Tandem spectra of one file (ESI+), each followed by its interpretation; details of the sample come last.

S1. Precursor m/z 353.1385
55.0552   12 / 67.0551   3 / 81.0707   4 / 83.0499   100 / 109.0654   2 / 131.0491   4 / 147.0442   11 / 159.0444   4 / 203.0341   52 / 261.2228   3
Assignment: C21H21O5+; most likely C21H20O5 as [M+H]+. No structure assigned. Likely class: Prenol lipids. CE 27.5.
Peak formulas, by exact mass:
- 55.0552 C4H7+
- 83.0499 C5H7O+
- 131.0491 C9H7O+
- 147.0442 C9H7O2+
- 203.0341 C11H7O4+
Candidates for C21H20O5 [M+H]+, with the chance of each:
- CC(C)=CC(=O)CC(C)=CCOc1c2ccoc2cc2oc(=O)ccc12 (in silico) (0.20)
- none of these (0.80)

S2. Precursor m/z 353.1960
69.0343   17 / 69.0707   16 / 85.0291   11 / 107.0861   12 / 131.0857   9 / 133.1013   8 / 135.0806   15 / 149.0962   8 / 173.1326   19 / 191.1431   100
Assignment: The ion is C19H29O6+. CE 27.5.
Peak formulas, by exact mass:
- 69.0343 C4H5O+
- 69.0707 C5H9+
- 85.0291 C4H5O2+
- 107.0861 C8H11+
- 131.0857 C10H11+
- 133.1013 C10H13+
- 135.0806 C9H11O+
- 149.0962 C10H13O+
- 173.1326 C13H17+
- 191.1431 C13H19O+

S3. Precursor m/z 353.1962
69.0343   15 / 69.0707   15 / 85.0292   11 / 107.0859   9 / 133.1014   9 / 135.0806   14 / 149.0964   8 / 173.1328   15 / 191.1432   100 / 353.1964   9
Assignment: The ion is C19H29O6+. CE 27.5.
Peak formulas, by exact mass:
- 69.0343 C4H5O+
- 69.0707 C5H9+
- 85.0292 C4H5O2+
- 107.0859 C8H11+
- 133.1014 C10H13+
- 135.0806 C9H11O+
- 149.0964 C10H13O+
- 173.1328 C13H17+
- 191.1432 C13H19O+
- 353.1964 C19H29O6+ (precursor)

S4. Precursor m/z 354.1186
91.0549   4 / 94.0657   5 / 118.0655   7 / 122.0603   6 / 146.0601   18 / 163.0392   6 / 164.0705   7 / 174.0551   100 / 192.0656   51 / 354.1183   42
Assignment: The ion is C16H20NO8+. CE 27.5.
Peak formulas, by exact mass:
- 94.0657 C6H8N+
- 118.0655 C8H8N+
- 122.0603 C7H8NO+
- 146.0601 C9H8NO+
- 163.0392 C9H7O3+
- 164.0705 C9H10NO2+
- 174.0551 C10H8NO2+
- 192.0656 C10H10NO3+
- 354.1183 C16H20NO8+ (precursor)

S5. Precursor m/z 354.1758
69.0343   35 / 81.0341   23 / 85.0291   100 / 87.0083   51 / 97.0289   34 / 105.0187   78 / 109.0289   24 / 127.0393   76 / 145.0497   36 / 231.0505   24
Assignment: C14H28NO9+; most likely C14H24O9 as [M+NH4]+. No structure assigned. Likely class: Fatty Acyls. CE 27.5.
Peak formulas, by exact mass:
- 69.0343 C4H5O+
- 81.0341 C5H5O+
- 85.0291 C4H5O2+
- 87.0083 C3H3O3+
- 97.0289 C5H5O2+
- 105.0187 C3H5O4+
- 109.0289 C6H5O2+
- 127.0393 C6H7O3+
- 145.0497 C6H9O4+
Candidates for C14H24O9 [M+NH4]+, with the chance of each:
- CC(C)CCOC1OC(COC(=O)CC(=O)O)C(O)C(O)C1O (in silico) (0.07)
- CCCCCOC1OC(COC(=O)CC(=O)O)C(O)C(O)C1O (in silico) (0.05)
- none of these (0.88)

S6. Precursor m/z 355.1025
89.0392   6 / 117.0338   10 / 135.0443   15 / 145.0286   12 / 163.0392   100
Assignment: Neutral formula C16H18O9 ([M+H]+); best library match Chlorogenic Acid, SMILES C1(O)C(O)CC(O)(C(=O)O)CC1OC(=O)C=Cc1ccc(O)c(O)c1. The spectrum does not separate it from Cryptochlorogenic acid (O=C(C=Cc1ccc(O)c(O)c1)OC1C(O)CC(O)(C(=O)O)CC1O). Class: Organic oxygen compounds > Organooxygen compounds. CE 27.5.
Peak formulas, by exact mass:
- 89.0392 C7H5+
- 117.0338 C8H5O+
- 135.0443 C8H7O2+
- 145.0286 C9H5O2+
- 163.0392 C9H7O3+

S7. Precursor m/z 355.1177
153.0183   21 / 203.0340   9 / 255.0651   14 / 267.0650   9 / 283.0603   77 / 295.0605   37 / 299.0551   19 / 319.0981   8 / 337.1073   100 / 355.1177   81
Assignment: The ion is C20H19O6+. CE 27.5.
Peak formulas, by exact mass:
- 153.0183 C7H5O4+
- 203.0340 C11H7O4+
- 255.0651 C15H11O4+
- 267.0650 C16H11O4+ loss of C4H8O2
- 283.0603 C16H11O5+ loss of C4H8O
- 295.0605 C17H11O5+ loss of C3H8O
- 299.0551 C16H11O6+ loss of C4H8
- 319.0981 C20H15O4+ loss of 2 H2O
- 337.1073 C20H17O5+ loss of H2O
- 355.1177 C20H19O6+ (precursor)

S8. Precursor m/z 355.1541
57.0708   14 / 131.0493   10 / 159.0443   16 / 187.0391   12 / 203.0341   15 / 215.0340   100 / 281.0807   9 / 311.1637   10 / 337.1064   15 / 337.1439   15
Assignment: The ion is C21H23O5+. CE 27.5.
Peak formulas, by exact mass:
- 57.0708 C4H9+
- 131.0493 C9H7O+
- 159.0443 C10H7O2+
- 187.0391 C11H7O3+
- 203.0341 C11H7O4+
- 215.0340 C12H7O4+
- 281.0807 C17H13O4+ loss of C4H10O
- 337.1439 C21H21O4+ loss of H2O

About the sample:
Study organism: Ficus carica
Acquired on: Q Exactive
Data set: Reference metabolome of Ficus carica, several tissues, redundant spectra removed
